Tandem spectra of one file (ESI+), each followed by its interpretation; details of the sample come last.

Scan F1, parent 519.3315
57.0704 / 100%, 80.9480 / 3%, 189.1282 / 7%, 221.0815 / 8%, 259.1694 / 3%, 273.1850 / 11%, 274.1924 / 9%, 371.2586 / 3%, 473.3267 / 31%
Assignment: Best ion formula, uncertain: C30H47O7+. Confidence 0.86. RT 5.1 min.
Assigned peaks: 57.0704 = C4H9+ | 189.1282 = C13H17O+ | 221.0815 = C12H13O4+ | 273.1850 = C18H25O2+ | 473.3267 = C29H45O5+ (CH2O2 lost)

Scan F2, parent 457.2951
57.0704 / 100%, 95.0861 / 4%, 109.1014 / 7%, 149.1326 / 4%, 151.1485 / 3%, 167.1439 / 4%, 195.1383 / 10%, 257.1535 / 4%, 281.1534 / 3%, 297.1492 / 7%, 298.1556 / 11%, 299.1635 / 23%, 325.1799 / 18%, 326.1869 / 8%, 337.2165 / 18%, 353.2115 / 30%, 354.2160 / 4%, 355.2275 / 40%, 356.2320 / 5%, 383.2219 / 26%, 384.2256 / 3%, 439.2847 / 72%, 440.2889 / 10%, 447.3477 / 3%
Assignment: Composition C28H41O5+; not identified further. Confidence 0.98. RT 5.0 min.
Assigned peaks: 57.0704 = C4H9+ | 109.1014 = C8H13+ | 167.1439 = C11H19O+ | 195.1383 = C12H19O2+ | 257.1535 = C17H21O2+ | 297.1492 = C19H21O3+ | 298.1556 = C19H22O3+• | 299.1635 = C19H23O3+ | 325.1799 = C21H25O3+ | 337.2165 = C23H29O2+ | 353.2115 = C23H29O3+ | 355.2275 = C23H31O3+ | 383.2219 = C24H31O4+ (C4H10O lost) | 439.2847 = C28H39O4+ (H2O lost)

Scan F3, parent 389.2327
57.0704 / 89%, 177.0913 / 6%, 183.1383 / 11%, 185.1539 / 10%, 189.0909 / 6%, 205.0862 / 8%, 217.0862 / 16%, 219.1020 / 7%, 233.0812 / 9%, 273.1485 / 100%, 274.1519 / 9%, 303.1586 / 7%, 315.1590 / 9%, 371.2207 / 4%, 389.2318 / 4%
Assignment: Composition C23H33O5+; not identified further. Confidence 0.96. RT 4.9 min.
Assigned peaks: 57.0704 = C4H9+ | 177.0913 = C11H13O2+ | 183.1383 = C11H19O2+ | 185.1539 = C11H21O2+ | 189.0909 = C12H13O2+ | 205.0862 = C12H13O3+ | 217.0862 = C13H13O3+ | 219.1020 = C13H15O3+ | 233.0812 = C13H13O4+ | 273.1485 = C17H21O3+ | 303.1586 = C18H23O4+ (C5H10O lost) | 315.1590 = C19H23O4+ (C4H10O lost) | 389.2318 = C23H33O5+ precursor

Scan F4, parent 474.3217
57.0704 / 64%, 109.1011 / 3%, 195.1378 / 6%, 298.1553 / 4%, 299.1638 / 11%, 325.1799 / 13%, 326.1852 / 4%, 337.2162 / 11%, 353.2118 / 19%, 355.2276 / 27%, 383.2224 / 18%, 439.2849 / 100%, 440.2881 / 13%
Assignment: Likely formula C28H40O5 ([M+NH4]+, ion C28H44NO5+). Confidence 0.96. RT 5.0 min.
Assigned peaks: 57.0704 = C4H9+ | 195.1378 = C12H19O2+ | 299.1638 = C19H23O3+ | 355.2276 = C23H31O3+ | 439.2849 = C28H39O4+ (H2O + NH3 lost)

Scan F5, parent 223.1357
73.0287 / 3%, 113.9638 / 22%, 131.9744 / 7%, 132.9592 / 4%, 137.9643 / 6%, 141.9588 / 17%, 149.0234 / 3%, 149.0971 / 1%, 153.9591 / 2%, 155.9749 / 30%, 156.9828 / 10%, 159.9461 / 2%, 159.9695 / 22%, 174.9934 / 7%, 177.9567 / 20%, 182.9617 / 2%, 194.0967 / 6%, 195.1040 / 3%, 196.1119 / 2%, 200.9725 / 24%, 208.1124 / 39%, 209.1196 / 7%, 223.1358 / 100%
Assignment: No confident match or formula. RT 4.7 min.

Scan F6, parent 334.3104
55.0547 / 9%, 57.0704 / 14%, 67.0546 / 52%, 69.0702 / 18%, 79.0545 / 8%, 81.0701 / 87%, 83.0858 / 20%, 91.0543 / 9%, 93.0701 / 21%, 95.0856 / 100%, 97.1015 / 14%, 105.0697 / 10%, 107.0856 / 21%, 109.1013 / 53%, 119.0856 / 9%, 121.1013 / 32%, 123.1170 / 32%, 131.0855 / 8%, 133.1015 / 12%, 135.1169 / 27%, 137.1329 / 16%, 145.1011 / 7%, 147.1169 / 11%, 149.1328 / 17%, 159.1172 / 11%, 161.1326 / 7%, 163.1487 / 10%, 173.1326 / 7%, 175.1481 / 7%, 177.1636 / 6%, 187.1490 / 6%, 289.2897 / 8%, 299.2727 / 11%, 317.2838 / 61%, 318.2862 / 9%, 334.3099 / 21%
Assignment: Composition C22H40NO+; not identified further. Confidence 1.00. RT 4.8 min.
Assigned peaks: 55.0547 = C4H7+ | 57.0704 = C4H9+ | 67.0546 = C5H7+ | 69.0702 = C5H9+ | 79.0545 = C6H7+ | 81.0701 = C6H9+ | 83.0858 = C6H11+ | 91.0543 = C7H7+ | 93.0701 = C7H9+ | 95.0856 = C7H11+ | 97.1015 = C7H13+ | 105.0697 = C8H9+ | 107.0856 = C8H11+ | 109.1013 = C8H13+ | 119.0856 = C9H11+ | 121.1013 = C9H13+ | 123.1170 = C9H15+ | 131.0855 = C10H11+ | 133.1015 = C10H13+ | 135.1169 = C10H15+ | 137.1329 = C10H17+ | 145.1011 = C11H13+ | 147.1169 = C11H15+ | 149.1328 = C11H17+ | 159.1172 = C12H15+ | 161.1326 = C12H17+ | 163.1487 = C12H19+ | 173.1326 = C13H17+ | 175.1481 = C13H19+ | 177.1636 = C13H21+ | 289.2897 = C21H37+ (CH3NO lost) | 299.2727 = C22H35+ (H2O + NH3 lost) | 317.2838 = C22H37O+ (NH3 lost) | 334.3099 = C22H40NO+ precursor

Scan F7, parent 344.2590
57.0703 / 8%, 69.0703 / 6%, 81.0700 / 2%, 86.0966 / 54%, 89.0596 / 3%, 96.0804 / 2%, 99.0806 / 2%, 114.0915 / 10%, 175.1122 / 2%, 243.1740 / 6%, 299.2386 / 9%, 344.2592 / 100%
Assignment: Composition C22H34NO2+; not identified further. Confidence 0.96. RT 4.8 min.
Assigned peaks: 57.0703 = C4H9+ | 69.0703 = C5H9+ | 86.0966 = C5H12N+ | 114.0915 = C6H12NO+ | 175.1122 = C12H15O+ | 243.1740 = C17H23O+ | 299.2386 = C21H31O+ (CH3NO lost) | 344.2592 = C22H34NO2+ precursor

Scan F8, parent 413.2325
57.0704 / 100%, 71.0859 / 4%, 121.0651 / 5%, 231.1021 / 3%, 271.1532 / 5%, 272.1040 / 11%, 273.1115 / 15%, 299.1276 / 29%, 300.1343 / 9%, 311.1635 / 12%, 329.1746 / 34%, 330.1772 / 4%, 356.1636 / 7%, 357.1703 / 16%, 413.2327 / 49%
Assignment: Composition C25H33O5+; not identified further. Confidence 0.99. RT 4.7 min.
Assigned peaks: 57.0704 = C4H9+ | 121.0651 = C8H9O+ | 271.1532 = C14H23O5+ | 272.1040 = C16H16O4+• | 273.1115 = C16H17O4+ | 299.1276 = C18H19O4+ | 311.1635 = C20H23O3+ | 329.1746 = C20H25O4+ (C5H8O lost) | 357.1703 = C21H25O5+ (C4H8 lost) | 413.2327 = C25H33O5+ precursor

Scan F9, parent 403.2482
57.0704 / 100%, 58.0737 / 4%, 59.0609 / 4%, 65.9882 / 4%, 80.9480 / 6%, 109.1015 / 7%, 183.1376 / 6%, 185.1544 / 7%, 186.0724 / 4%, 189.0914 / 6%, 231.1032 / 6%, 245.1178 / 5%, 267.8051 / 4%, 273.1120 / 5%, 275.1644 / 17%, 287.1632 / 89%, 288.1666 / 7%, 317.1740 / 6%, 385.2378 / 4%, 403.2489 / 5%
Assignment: Composition C24H35O5+; not identified further. Confidence 0.90. RT 4.9 min.
Assigned peaks: 57.0704 = C4H9+ | 109.1015 = C8H13+ | 183.1376 = C11H19O2+ | 185.1544 = C11H21O2+ | 189.0914 = C12H13O2+ | 245.1178 = C15H17O3+ | 273.1120 = C16H17O4+ | 275.1644 = C17H23O3+ | 287.1632 = C18H23O3+ | 317.1740 = C19H25O4+ (C5H10O lost) | 385.2378 = C24H33O4+ (H2O lost) | 403.2489 = C24H35O5+ precursor

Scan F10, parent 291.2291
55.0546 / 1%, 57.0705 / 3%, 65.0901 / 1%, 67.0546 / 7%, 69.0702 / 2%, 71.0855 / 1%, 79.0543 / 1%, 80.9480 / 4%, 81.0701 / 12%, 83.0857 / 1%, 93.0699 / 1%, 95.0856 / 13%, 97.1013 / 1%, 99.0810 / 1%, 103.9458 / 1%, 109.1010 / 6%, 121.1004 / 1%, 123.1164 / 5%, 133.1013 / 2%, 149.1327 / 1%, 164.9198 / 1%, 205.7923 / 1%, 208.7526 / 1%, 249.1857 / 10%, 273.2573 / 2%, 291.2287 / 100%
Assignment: Composition C17H32NaO2+; not identified further. Another ion of the same compound would help confirm this. Confidence 0.98. RT 4.6 min.
Assigned peaks: 55.0546 = C4H7+ | 57.0705 = C4H9+ | 67.0546 = C5H7+ | 69.0702 = C5H9+ | 71.0855 = C5H11+ | 79.0543 = C6H7+ | 81.0701 = C6H9+ | 83.0857 = C6H11+ | 93.0699 = C7H9+ | 95.0856 = C7H11+ | 97.1013 = C7H13+ | 99.0810 = C6H11O+ | 109.1010 = C8H13+ | 121.1004 = C9H13+ | 123.1164 = C9H15+ | 133.1013 = C10H13+ | 149.1327 = C11H17+ | 291.2287 = C17H32NaO2+ precursor

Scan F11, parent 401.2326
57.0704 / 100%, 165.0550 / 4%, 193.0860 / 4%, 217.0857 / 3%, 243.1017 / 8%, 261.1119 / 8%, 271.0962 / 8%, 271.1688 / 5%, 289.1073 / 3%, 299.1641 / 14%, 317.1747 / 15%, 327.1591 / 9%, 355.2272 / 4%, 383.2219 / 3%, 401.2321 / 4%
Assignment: Composition C24H33O5+; not identified further. Confidence 1.00. RT 4.7 min.
Assigned peaks: 57.0704 = C4H9+ | 165.0550 = C9H9O3+ | 243.1017 = C15H15O3+ | 261.1119 = C15H17O4+ | 271.0962 = C16H15O4+ | 271.1688 = C18H23O2+ | 299.1641 = C19H23O3+ | 317.1747 = C19H25O4+ (C5H8O lost) | 327.1591 = C20H23O4+ (C4H10O lost) | 355.2272 = C23H31O3+ (CH2O2 lost) | 401.2321 = C24H33O5+ precursor

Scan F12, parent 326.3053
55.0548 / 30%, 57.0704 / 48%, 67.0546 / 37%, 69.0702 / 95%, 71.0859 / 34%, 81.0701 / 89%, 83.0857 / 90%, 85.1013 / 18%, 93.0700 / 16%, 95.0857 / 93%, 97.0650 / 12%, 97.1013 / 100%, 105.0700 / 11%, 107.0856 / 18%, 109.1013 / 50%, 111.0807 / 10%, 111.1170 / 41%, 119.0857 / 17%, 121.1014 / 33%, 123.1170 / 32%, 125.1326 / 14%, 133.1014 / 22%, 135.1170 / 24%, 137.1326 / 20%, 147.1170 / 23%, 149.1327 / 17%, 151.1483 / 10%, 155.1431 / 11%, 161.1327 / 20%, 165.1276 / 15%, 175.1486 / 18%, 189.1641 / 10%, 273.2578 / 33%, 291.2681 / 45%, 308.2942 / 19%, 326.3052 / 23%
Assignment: Composition C20H40NO2+; not identified further. Confidence 1.00. RT 5.0 min.
Assigned peaks: 55.0548 = C4H7+ | 57.0704 = C4H9+ | 67.0546 = C5H7+ | 69.0702 = C5H9+ | 71.0859 = C5H11+ | 81.0701 = C6H9+ | 83.0857 = C6H11+ | 85.1013 = C6H13+ | 93.0700 = C7H9+ | 95.0857 = C7H11+ | 97.0650 = C6H9O+ | 97.1013 = C7H13+ | 105.0700 = C8H9+ | 107.0856 = C8H11+ | 109.1013 = C8H13+ | 111.0807 = C7H11O+ | 111.1170 = C8H15+ | 119.0857 = C9H11+ | 121.1014 = C9H13+ | 123.1170 = C9H15+ | 125.1326 = C9H17+ | 133.1014 = C10H13+ | 135.1170 = C10H15+ | 137.1326 = C10H17+ | 147.1170 = C11H15+ | 149.1327 = C11H17+ | 151.1483 = C11H19+ | 155.1431 = C10H19O+ | 161.1327 = C12H17+ | 165.1276 = C11H17O+ | 175.1486 = C13H19+ | 273.2578 = C20H33+ (2 H2O + NH3 lost) | 291.2681 = C20H35O+ (H2O + NH3 lost) | 308.2942 = C20H38NO+ (H2O lost) | 326.3052 = C20H40NO2+ precursor

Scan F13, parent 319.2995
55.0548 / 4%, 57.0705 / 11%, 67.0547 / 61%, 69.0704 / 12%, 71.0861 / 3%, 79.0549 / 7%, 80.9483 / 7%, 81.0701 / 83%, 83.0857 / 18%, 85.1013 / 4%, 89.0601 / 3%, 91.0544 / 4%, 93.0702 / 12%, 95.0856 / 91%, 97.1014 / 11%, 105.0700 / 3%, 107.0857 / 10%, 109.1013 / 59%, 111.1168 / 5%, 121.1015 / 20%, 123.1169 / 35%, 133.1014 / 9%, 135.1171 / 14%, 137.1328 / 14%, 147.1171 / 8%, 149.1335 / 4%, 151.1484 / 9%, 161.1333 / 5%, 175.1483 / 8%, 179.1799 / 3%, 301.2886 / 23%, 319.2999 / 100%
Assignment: Composition C22H39O+; not identified further. Class: Fatty Acyls. Confidence 1.00. RT 5.0 min.
Assigned peaks: 55.0548 = C4H7+ | 57.0705 = C4H9+ | 67.0547 = C5H7+ | 69.0704 = C5H9+ | 79.0549 = C6H7+ | 81.0701 = C6H9+ | 83.0857 = C6H11+ | 85.1013 = C6H13+ | 91.0544 = C7H7+ | 93.0702 = C7H9+ | 95.0856 = C7H11+ | 97.1014 = C7H13+ | 107.0857 = C8H11+ | 109.1013 = C8H13+ | 111.1168 = C8H15+ | 121.1015 = C9H13+ | 123.1169 = C9H15+ | 133.1014 = C10H13+ | 135.1171 = C10H15+ | 137.1328 = C10H17+ | 147.1171 = C11H15+ | 149.1335 = C11H17+ | 151.1484 = C11H19+ | 161.1333 = C12H17+ | 175.1483 = C13H19+ | 301.2886 = C22H37+ (H2O lost) | 319.2999 = C22H39O+ precursor

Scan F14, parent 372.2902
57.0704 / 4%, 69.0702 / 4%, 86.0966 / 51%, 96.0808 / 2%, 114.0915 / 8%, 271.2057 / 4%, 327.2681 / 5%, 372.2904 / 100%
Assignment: Composition C24H38NO2+; not identified further. Confidence 0.99. RT 5.1 min.
Assigned peaks: 57.0704 = C4H9+ | 69.0702 = C5H9+ | 86.0966 = C5H12N+ | 114.0915 = C6H12NO+ | 271.2057 = C19H27O+ | 327.2681 = C23H35O+ (CH3NO lost) | 372.2904 = C24H38NO2+ precursor

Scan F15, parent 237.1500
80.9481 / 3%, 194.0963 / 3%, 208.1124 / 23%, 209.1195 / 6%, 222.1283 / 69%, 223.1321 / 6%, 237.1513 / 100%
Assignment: No annotation. RT 4.9 min.

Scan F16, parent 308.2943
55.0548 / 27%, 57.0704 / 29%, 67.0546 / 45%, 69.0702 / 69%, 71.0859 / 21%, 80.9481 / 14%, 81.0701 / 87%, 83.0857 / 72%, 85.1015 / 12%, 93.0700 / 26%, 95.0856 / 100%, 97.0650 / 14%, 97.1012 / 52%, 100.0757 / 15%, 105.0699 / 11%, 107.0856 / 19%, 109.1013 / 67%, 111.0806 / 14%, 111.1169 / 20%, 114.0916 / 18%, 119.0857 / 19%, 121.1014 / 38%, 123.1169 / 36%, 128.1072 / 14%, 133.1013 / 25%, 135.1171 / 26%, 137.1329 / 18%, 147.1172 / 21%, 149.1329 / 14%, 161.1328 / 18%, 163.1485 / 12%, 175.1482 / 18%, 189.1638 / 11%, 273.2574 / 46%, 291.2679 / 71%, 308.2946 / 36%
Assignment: Composition C20H38NO+; not identified further. Confidence 1.00. May be an in-source fragment of F12. RT 5.0 min.
Assigned peaks: 55.0548 = C4H7+ | 57.0704 = C4H9+ | 67.0546 = C5H7+ | 69.0702 = C5H9+ | 71.0859 = C5H11+ | 81.0701 = C6H9+ | 83.0857 = C6H11+ | 85.1015 = C6H13+ | 93.0700 = C7H9+ | 95.0856 = C7H11+ | 97.0650 = C6H9O+ | 97.1012 = C7H13+ | 100.0757 = C5H10NO+ | 105.0699 = C8H9+ | 107.0856 = C8H11+ | 109.1013 = C8H13+ | 111.0806 = C7H11O+ | 111.1169 = C8H15+ | 114.0916 = C6H12NO+ | 119.0857 = C9H11+ | 121.1014 = C9H13+ | 123.1169 = C9H15+ | 128.1072 = C7H14NO+ | 133.1013 = C10H13+ | 135.1171 = C10H15+ | 137.1329 = C10H17+ | 147.1172 = C11H15+ | 149.1329 = C11H17+ | 161.1328 = C12H17+ | 163.1485 = C12H19+ | 273.2574 = C20H33+ (H2O + NH3 lost) | 291.2679 = C20H35O+ (NH3 lost) | 308.2946 = C20H38NO+ precursor

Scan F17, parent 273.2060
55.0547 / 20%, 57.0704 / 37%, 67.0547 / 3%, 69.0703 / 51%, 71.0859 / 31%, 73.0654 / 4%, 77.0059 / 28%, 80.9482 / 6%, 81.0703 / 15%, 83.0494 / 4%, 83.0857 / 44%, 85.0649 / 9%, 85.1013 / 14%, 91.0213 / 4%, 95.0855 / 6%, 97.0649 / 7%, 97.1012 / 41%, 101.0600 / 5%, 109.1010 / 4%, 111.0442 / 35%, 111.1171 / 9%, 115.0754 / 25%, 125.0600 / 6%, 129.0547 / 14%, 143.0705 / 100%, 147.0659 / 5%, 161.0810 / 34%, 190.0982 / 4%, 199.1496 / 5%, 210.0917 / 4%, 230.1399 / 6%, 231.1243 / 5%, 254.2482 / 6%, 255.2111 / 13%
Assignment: Likely formula C15H28O4 ([M+H]+, ion C15H29O4+). Class: Fatty Acyls. Confidence 0.96. RT 4.8 min.
Assigned peaks: 55.0547 = C4H7+ | 57.0704 = C4H9+ | 69.0703 = C5H9+ | 71.0859 = C5H11+ | 73.0654 = C4H9O+ | 81.0703 = C6H9+ | 83.0857 = C6H11+ | 85.0649 = C5H9O+ | 85.1013 = C6H13+ | 95.0855 = C7H11+ | 97.0649 = C6H9O+ | 97.1012 = C7H13+ | 101.0600 = C5H9O2+ | 109.1010 = C8H13+ | 111.0442 = C6H7O2+ | 111.1171 = C8H15+ | 115.0754 = C6H11O2+ | 125.0600 = C7H9O2+ | 129.0547 = C6H9O3+ | 143.0705 = C7H11O3+ | 147.0659 = C6H11O4+ | 161.0810 = C7H13O4+

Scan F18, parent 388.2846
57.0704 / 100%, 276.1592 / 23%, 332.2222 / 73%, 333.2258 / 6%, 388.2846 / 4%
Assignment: Likely formula C24H37NO3 ([M+H]+, ion C24H38NO3+). Confidence 0.84. RT 5.0 min.
Assigned peaks: 57.0704 = C4H9+ | 276.1592 = C16H22NO3+ | 332.2222 = C20H30NO3+ (C4H8 lost) | 388.2846 = C24H38NO3+ precursor

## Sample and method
Source given for the study: environmental samples
Mass spectrometer: Q Exactive
Preparation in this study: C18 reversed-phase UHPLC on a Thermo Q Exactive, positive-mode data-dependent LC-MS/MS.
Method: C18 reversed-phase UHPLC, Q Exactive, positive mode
Data set: EMP 500 Metabolomics
